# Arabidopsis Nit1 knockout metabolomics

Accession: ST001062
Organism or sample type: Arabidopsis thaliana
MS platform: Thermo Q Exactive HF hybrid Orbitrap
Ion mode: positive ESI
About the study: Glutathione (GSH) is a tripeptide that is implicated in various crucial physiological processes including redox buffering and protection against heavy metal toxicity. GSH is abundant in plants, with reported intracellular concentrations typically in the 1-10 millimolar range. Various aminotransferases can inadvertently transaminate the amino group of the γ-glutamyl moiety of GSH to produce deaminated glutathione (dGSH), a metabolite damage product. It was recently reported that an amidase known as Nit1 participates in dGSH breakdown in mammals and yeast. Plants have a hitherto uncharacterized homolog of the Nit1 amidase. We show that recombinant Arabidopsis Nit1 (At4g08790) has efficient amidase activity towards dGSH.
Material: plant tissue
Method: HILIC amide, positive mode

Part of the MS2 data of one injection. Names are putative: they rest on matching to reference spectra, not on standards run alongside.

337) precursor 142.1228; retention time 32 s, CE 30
70.0653:999[C4H8N+ (C4H8O lost)] 83.0855:237[C6H11+ (C2H5NO lost)] 90.9480:185 96.0810:292[C6H10N+ (C2H6O lost)] 113.9636:253
Annotation: Composition C8H16NO+; not identified further. (p = 1.00).
Chance of each structure for C8H17NO2 [M+H-H2O]+: Pregabalin, CC(C)CC(CN)CC(=O)O 14%; none of these 86%

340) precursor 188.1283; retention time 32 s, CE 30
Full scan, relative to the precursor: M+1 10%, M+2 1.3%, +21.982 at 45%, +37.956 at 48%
55.0546:43[C4H7+] 67.0544:53[C5H7+] 79.0543:80[C6H7+] 83.0857:96[C6H11+] 93.0701:22[C7H9+ (C2H9NO3 lost)] 97.1013:182[C7H13+ (C2H5NO3 lost)] 107.0856:238[C8H11+ (CH7NO3 lost)] 124.1121:189[C8H14N+ (CH2O2 + H2O lost)] 125.0962:305[C8H13O+ (CH5NO2 lost)] 135.0805:209[C9H11O+ (2 H2O + NH3 lost)] 142.1227:207[C8H16NO+ (CH2O2 lost)] 152.1070:53[C9H14NO+ (2 H2O lost)] 153.0911:172[C9H13O2+ (H2O + NH3 lost)] 170.1176:999[C9H16NO2+ (H2O lost)] 171.1016:21[C9H15O3+ (NH3 lost)]
Annotation: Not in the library, but it fragments like Azelaic acid (O=C(O)CCCCCCCC(=O)O) offset by -0.9840 = +HN -O. That gives C9H17NO3 ([M+H]+). The formula is firmer than the structure.

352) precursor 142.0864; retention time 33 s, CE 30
70.0652:365[C4H8N+ (C3H4O2 lost)] 96.0522:179 96.0805:184[C6H10N+ (CH2O2 lost)] 113.9633:170 114.0927:178 142.0865:999[C7H12NO2+ (precursor)]
Annotation: Composition C7H12NO2+; not identified further. (p = 1.00)

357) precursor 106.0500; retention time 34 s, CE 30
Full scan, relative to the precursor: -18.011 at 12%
60.0447:999[C2H6NO+ (CH2O2 lost)] 64.9275:590 66.0071:25 80.9560:26 88.0394:114[C3H6NO2+ (H2O lost)] 106.0500:42[C3H8NO3+ (precursor)]
Annotation: C3H8NO3+; most likely C3H7NO3 as [M+H]+. No structure assigned. Likely class: Carboxylic acids and derivatives. (p = 0.98).
Chance of each structure for C3H7NO3 [M+H]+: SERINE, NC(CO)C(=O)O 41%; none of these 59%

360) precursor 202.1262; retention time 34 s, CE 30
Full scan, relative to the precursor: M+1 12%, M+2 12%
55.0545:11 58.0654:13 65.0058:75 67.0544:14 67.9576:8 79.0543:49[C6H7+] 81.0700:38[C6H9+] 82.0652:54[C5H8N+] 82.0900:9 93.0701:129[C7H9+] 95.0854:41[C7H11+] 96.0807:52[C6H10N+] 121.1010:67[C9H13+ (CH7NOS lost)] 138.1279:348[C9H16N+ (CH4OS lost)] 184.1326:17 202.1262:999[C10H20NOS+ (precursor)]
Annotation: Putatively 9-methanesulfinylnonanenitrile (C10H19NOS, [M+H]+): CS(=O)CCCCCCCCC#N. (Sulfoxides)

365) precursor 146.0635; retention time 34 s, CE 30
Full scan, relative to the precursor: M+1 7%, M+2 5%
55.0546:680[C4H7+ (C2H5NOS lost)] 56.0499:44[C3H6N+ (C3H6OS lost)] 61.0109:731[C2H5S+ (C4H7NO lost)] 65.0057:232[CH5OS+ (C5H7N lost)] 70.0651:94[C4H8N+ (C2H4OS lost)] 72.0448:61[C3H6NO+ (C3H6S lost)] 75.0263:105[C3H7S+ (C3H5NO lost)] 81.0334:177[C5H5O+ (CH7NS lost)] 82.0653:603[C5H8N+ (CH4OS lost)] 86.0600:45[C4H8NO+ (C2H4S lost)] 87.0264:565[C4H7S+ (C2H5NO lost)] 98.0602:544[C5H8NO+ (CH4S lost)] 100.0756:68[C5H10NO+ (CH2S lost)] 101.0420:655[C5H9S+ (CH3NO lost)] 129.0369:95[C6H9OS+ (NH3 lost)] 146.0632:999[C6H12NOS+ (precursor)]
Annotation: Composition C6H12NOS+; not identified further. (p = 1.00)

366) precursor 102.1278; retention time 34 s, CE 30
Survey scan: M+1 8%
56.0499:20 58.0654:84[C3H8N+ (C3H8 lost)] 72.0810:31[C4H10N+ (C2H6 lost)] 74.0965:192[C4H12N+ (C2H4 lost)] 102.1278:999[C6H16N+ (precursor)]
Annotation: C6H16N+; most likely C6H15N as [M+H]+. No structure assigned. Likely class: Organonitrogen compounds. (p = 0.92).
Chance of each structure for C6H15N [M+H]+: Triethylamine, CCN(CC)CC 45%; none of these 55%

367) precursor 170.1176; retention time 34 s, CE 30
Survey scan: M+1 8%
55.0546:313[C4H7+] 57.0702:103[C4H9+] 67.0544:228[C5H7+] 79.0543:305[C6H7+ (C3H9NO2 lost)] 81.0700:114[C6H9+ (C3H7NO2 lost)] 83.0856:614[C6H11+ (C3H5NO2 lost)] 86.0601:128[C4H8NO+ (C5H8O lost)] 93.0699:186[C7H9+ (C2H7NO2 lost)] 97.1013:999[C7H13+ (C2H3NO2 lost)] 100.1121:118[C6H14N+ (C3H2O2 lost)] 107.0856:841[C8H11+ (CH5NO2 lost)] 109.1012:110[C8H13+ (CH3NO2 lost)] 124.1122:418[C8H14N+ (CH2O2 lost)] 125.0962:956[C8H13O+ (CH3NO lost)] 135.0806:450[C9H11O+ (H2O + NH3 lost)] 142.1228:393[C8H16NO+ (CO lost)] 153.0911:221[C9H13O2+ (NH3 lost)] 170.1180:826[C9H16NO2+ (precursor)]
Annotation: Composition C9H16NO2+; not identified further. (p = 1.00)

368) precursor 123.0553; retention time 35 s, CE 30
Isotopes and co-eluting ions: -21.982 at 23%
80.0494:126[C5H6N+ (HNCO lost)] 96.0446:43[C5H6NO+ (HCN lost)] 123.0554:999[C6H7N2O+ (precursor)]
Annotation: [M+H]+ of C6H6N2O: Nicotinamide, NC(=O)c1cccnc1. (p = 0.93).
Chance of each structure for C6H6N2O [M+H]+: Nicotinamide, NC(=O)c1cccnc1 93%; Isonicotinamide, NC(=O)c1ccncc1 4%; none of these 3%

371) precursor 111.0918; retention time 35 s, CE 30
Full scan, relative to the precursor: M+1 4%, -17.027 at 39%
68.0496:26[C4H6N+ (C2H5N lost)] 70.0652:108[C4H8N+ (C2H3N lost)] 83.0605:24[C4H7N2+ (C2H4 lost)] 88.0946:13 96.0683:22 106.1282:14 111.0917:999[C6H11N2+ (precursor)]
Annotation: Composition C6H11N2+; not identified further. (p = 1.00)

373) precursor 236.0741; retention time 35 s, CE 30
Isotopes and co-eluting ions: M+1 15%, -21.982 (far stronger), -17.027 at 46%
141.0004:299[C6H5O2S+ (C6H9N lost)] 217.8113:162 219.0475:999[C12H11O2S+ (NH3 lost)]
Annotation: Composition C12H14NO2S+; not identified further. (p = 0.98)

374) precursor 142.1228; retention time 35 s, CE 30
70.0654:999[C4H8N+ (C4H8O lost)] 83.0858:248[C6H11+ (C2H5NO lost)] 87.9857:187 97.1012:264[C7H13+ (CH3NO lost)] 136.8948:193
Annotation: Composition C8H16NO+; not identified further. (p = 0.99)

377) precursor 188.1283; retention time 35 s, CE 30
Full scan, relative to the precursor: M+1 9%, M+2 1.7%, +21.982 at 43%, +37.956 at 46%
55.0546:45[C4H7+] 67.0543:44[C5H7+] 79.0542:78[C6H7+] 83.0856:101[C6H11+] 97.1013:207[C7H13+ (C2H5NO3 lost)] 107.0856:227[C8H11+ (CH7NO3 lost)] 124.1123:197[C8H14N+ (CH2O2 + H2O lost)] 125.0963:274[C8H13O+ (CH5NO2 lost)] 135.0805:192[C9H11O+ (2 H2O + NH3 lost)] 142.1227:204[C8H16NO+ (CH2O2 lost)] 152.1072:48[C9H14NO+ (2 H2O lost)] 153.0909:174[C9H13O2+ (H2O + NH3 lost)] 170.1176:999[C9H16NO2+ (H2O lost)] 171.1018:37[C9H15O3+ (NH3 lost)]
Annotation: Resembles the [M+H]+ spectrum of Azelaic acid (O=C(O)CCCCCCCC(=O)O, m/z 189.1121); the precursor differs by +HN -O. Ion C9H18NO3+, neutral C9H17NO3. The link is tentative.

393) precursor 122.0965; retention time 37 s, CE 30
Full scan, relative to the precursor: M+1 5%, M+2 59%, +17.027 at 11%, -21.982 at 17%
65.9494:6 70.9649:6 79.0541:10[C6H7+ (C2H5N lost)] 81.0702:6[C6H9+ (C2H3N lost)] 94.0653:6[C6H8N+ (C2H4 lost)] 106.0653:6[C7H8N+ (CH4 lost)] 122.0965:999[C8H12N+ (precursor)]
Annotation: Composition C8H12N+; not identified further. (p = 1.00)

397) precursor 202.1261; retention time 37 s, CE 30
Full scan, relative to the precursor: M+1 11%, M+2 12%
58.0653:17 65.0059:68 67.0542:10 69.0702:14 79.0543:52[C6H7+] 81.0699:41[C6H9+] 82.0650:62[C5H8N+] 93.0700:173[C7H9+] 95.0853:48[C7H11+] 96.0806:58[C6H10N+] 121.1012:79[C9H13+ (CH7NOS lost)] 131.0994:10 138.1279:350[C9H16N+ (CH4OS lost)] 139.0750:12 167.0699:11 178.8064:10 202.1261:999[C10H20NOS+ (precursor)]
Annotation: Putatively 9-methanesulfinylnonanenitrile (C10H19NOS, [M+H]+): C(CCC#N)CCCCCS(C)=O. (Organosulfur compounds / Sulfoxides)

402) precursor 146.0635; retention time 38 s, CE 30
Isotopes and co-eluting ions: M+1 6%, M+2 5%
54.0411:49 55.0546:709[C4H7+ (C2H5NOS lost)] 58.9952:73[C2H3S+ (C4H9NO lost)] 61.0110:677[C2H5S+ (C4H7NO lost)] 65.0058:237[CH5OS+ (C5H7N lost)] 70.0653:76[C4H8N+ (C2H4OS lost)] 75.0263:216[C3H7S+ (C3H5NO lost)] 81.0336:211[C5H5O+ (CH7NS lost)] 82.0652:666[C5H8N+ (CH4OS lost)] 86.0601:50[C4H8NO+ (C2H4S lost)] 87.0264:483[C4H7S+ (C2H5NO lost)] 98.0600:472[C5H8NO+ (CH4S lost)] 101.0421:733[C5H9S+ (CH3NO lost)] 121.9664:74 122.9699:60 129.0368:107[C6H9OS+ (NH3 lost)] 146.0634:999[C6H12NOS+ (precursor)]
Annotation: Composition C6H12NOS+; not identified further. Likely class: Sulfoxides. (p = 1.00)

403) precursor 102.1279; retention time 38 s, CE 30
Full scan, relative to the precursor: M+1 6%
56.0499:23 58.0655:79[C3H8N+ (C3H8 lost)] 60.0811:5 72.0809:31[C4H10N+ (C2H6 lost)] 74.0965:191[C4H12N+ (C2H4 lost)] 102.1278:999[C6H16N+ (precursor)]
Annotation: C6H16N+; most likely C6H15N as [M+H]+. No structure assigned. (p = 0.92).
Chance of each structure for C6H15N [M+H]+: Triethylamine, CCN(CC)CC 45%; none of these 55%

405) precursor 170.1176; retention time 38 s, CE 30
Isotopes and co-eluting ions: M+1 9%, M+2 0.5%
55.0546:301[C4H7+] 57.0702:99[C4H9+] 67.0544:230[C5H7+] 79.0543:263[C6H7+ (C3H9NO2 lost)] 81.0699:113[C6H9+ (C3H7NO2 lost)] 83.0856:626[C6H11+ (C3H5NO2 lost)] 86.0602:103[C4H8NO+ (C5H8O lost)] 93.0699:166[C7H9+ (C2H7NO2 lost)] 97.1013:954[C7H13+ (C2H3NO2 lost)] 100.1121:122[C6H14N+ (C3H2O2 lost)] 107.0856:883[C8H11+ (CH5NO2 lost)] 109.1013:110[C8H13+ (CH3NO2 lost)] 124.1122:403[C8H14N+ (CH2O2 lost)] 125.0962:999[C8H13O+ (CH3NO lost)] 135.0805:441[C9H11O+ (H2O + NH3 lost)] 142.1227:451[C8H16NO+ (CO lost)] 153.0910:224[C9H13O2+ (NH3 lost)] 170.1174:855[C9H16NO2+ (precursor)]
Annotation: Composition C9H16NO2+; not identified further. (p = 1.00)

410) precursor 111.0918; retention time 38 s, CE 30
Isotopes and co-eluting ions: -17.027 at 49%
65.0237:13 68.0495:35[C4H6N+ (C2H5N lost)] 70.0653:84[C4H8N+ (C2H3N lost)] 83.0606:23[C4H7N2+ (C2H4 lost)] 89.9030:14 96.0682:30 111.0917:999[C6H11N2+ (precursor)]
Annotation: Composition C6H11N2+; not identified further. (p = 1.00)

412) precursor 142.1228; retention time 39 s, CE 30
53.9850:192 70.0653:999[C4H8N+ (C4H8O lost)] 83.0856:242[C6H11+ (C2H5NO lost)] 113.9634:265 114.0909:216[C6H12NO+ (C2H4 lost)] 124.1322:207 142.1232:307[C8H16NO+ (precursor)]
Annotation: Composition C8H16NO+; not identified further. (p = 1.00).
Chance of each structure for C8H17NO2 [M+H-H2O]+: Pregabalin, CC(C)CC(CN)CC(=O)O 14%; none of these 86%

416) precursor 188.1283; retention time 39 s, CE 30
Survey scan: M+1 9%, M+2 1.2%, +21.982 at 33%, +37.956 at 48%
55.0546:42[C4H7+] 67.0544:45[C5H7+] 79.0543:47[C6H7+] 83.0856:78[C6H11+] 97.1014:183[C7H13+ (C2H5NO3 lost)] 107.0856:228[C8H11+ (CH7NO3 lost)] 124.1123:162[C8H14N+ (CH2O2 + H2O lost)] 125.0961:301[C8H13O+ (CH5NO2 lost)] 135.0803:183[C9H11O+ (2 H2O + NH3 lost)] 142.1228:196[C8H16NO+ (CH2O2 lost)] 152.1072:43[C9H14NO+ (2 H2O lost)] 153.0912:150[C9H13O2+ (H2O + NH3 lost)] 170.1177:999[C9H16NO2+ (H2O lost)]
Annotation: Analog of Azelaic acid (O=C(O)CCCCCCCC(=O)O); mass difference -0.9840, +HN -O. Formula C9H17NO3, [M+H]+. Reads as O replaced by NH (such as acid to amide). The scaffold is a hypothesis.

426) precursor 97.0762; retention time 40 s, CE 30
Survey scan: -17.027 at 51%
56.0500:22[C3H6N+ (C2H3N lost)] 59.0032:20 59.0517:17 69.0449:41[C3H5N2+ (C2H4 lost)] 80.0131:19 82.0524:29 83.0954:17 84.9580:20 97.0762:999[C5H9N2+ (precursor)]
Annotation: Composition C5H9N2+; not identified further. (p = 0.92)

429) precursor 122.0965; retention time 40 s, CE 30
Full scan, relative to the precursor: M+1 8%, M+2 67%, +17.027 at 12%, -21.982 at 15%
79.0541:13[C6H7+ (C2H5N lost)] 90.0386:6 106.0653:8[C7H8N+ (CH4 lost)] 107.0731:8[C7H9N+•] 122.0965:999[C8H12N+ (precursor)]
Annotation: C8H12N+; most likely C8H11N as [M+H]+. No structure assigned. (p = 0.98).
Chance of each structure for C8H11N [M+H]+: 2,5-Xylidine, Cc1ccc(C)c(N)c1 34%; 2,4-Dimethylaniline, Cc1ccc(N)c(C)c1 11%; 3,5-Xylidine, Cc1cc(C)cc(N)c1 10%; none of these 45%

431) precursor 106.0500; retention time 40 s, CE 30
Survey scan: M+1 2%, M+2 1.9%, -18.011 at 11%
60.0447:999[C2H6NO+ (CH2O2 lost)] 64.9275:699 88.0396:145[C3H6NO2+ (H2O lost)] 106.0499:52[C3H8NO3+ (precursor)]
Annotation: C3H8NO3+; most likely C3H7NO3 as [M+H]+. No structure assigned. (p = 0.98).
Chance of each structure for C3H7NO3 [M+H]+: SERINE, NC(CO)C(=O)O 41%; none of these 59%

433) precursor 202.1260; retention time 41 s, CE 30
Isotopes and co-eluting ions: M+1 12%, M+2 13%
58.0655:12 65.0058:82 66.0140:9 67.0544:14 78.0553:11 79.0540:39[C6H7+] 81.0698:25[C6H9+] 82.0651:54[C5H8N+] 93.0701:138[C7H9+] 95.0857:21[C7H11+] 96.0805:53[C6H10N+] 117.0148:10 121.1009:62[C9H13+ (CH7NOS lost)] 138.1277:387[C9H16N+ (CH4OS lost)] 139.0757:11 187.1880:11 202.1261:999[C10H20NOS+ (precursor)]
Annotation: [M+H]+ of 9-methanesulfinylnonanenitrile (C10H19NOS); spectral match. CS(=O)CCCCCCCCC#N

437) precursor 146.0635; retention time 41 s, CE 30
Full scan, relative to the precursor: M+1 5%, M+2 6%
55.0546:897[C4H7+ (C2H5NOS lost)] 61.0109:776[C2H5S+ (C4H7NO lost)] 65.0059:167[CH5OS+ (C5H7N lost)] 75.0265:146[C3H7S+ (C3H5NO lost)] 82.0652:614[C5H8N+ (CH4OS lost)] 87.0265:440[C4H7S+ (C2H5NO lost)] 98.0602:470[C5H8NO+ (CH4S lost)] 101.0420:566[C5H9S+ (CH3NO lost)] 146.0635:999[C6H12NOS+ (precursor)]
Annotation: Composition C6H12NOS+; not identified further. Likely class: Sulfoxides. (p = 1.00)

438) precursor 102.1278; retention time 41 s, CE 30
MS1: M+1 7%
56.0498:22 58.0654:80[C3H8N+ (C3H8 lost)] 60.0808:5 72.0810:33[C4H10N+ (C2H6 lost)] 74.0965:192[C4H12N+ (C2H4 lost)] 102.1278:999[C6H16N+ (precursor)]
Annotation: C6H16N+; most likely C6H15N as [M+H]+. No structure assigned. Likely class: Organonitrogen compounds. (p = 0.92).
Chance of each structure for C6H15N [M+H]+: Triethylamine, CCN(CC)CC 45%; none of these 55%

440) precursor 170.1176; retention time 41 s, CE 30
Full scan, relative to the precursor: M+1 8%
55.0546:294[C4H7+] 57.0702:107[C4H9+] 67.0544:209[C5H7+] 79.0543:245[C6H7+ (C3H9NO2 lost)] 81.0700:115[C6H9+ (C3H7NO2 lost)] 83.0856:624[C6H11+ (C3H5NO2 lost)] 86.0601:129[C4H8NO+ (C5H8O lost)] 93.0699:155[C7H9+ (C2H7NO2 lost)] 97.1012:999[C7H13+ (C2H3NO2 lost)] 100.1120:114[C6H14N+ (C3H2O2 lost)] 107.0855:833[C8H11+ (CH5NO2 lost)] 109.1014:95[C8H13+ (CH3NO2 lost)] 124.1121:406[C8H14N+ (CH2O2 lost)] 125.0962:951[C8H13O+ (CH3NO lost)] 135.0804:444[C9H11O+ (H2O + NH3 lost)] 142.1227:460[C8H16NO+ (CO lost)] 153.0909:234[C9H13O2+ (NH3 lost)] 170.1179:908[C9H16NO2+ (precursor)]
Annotation: Composition C9H16NO2+; not identified further. (p = 1.00)

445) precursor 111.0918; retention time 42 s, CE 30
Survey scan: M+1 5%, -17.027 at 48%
55.0547:22[C4H7+ (C2H4N2 lost)] 57.9225:12 68.0493:45[C4H6N+ (C2H5N lost)] 70.0654:101[C4H8N+ (C2H3N lost)] 70.0691:13 83.0607:17[C4H7N2+ (C2H4 lost)] 96.0683:28 106.9643:13 111.0918:999[C6H11N2+ (precursor)]
Annotation: Composition C6H11N2+; not identified further. (p = 1.00)
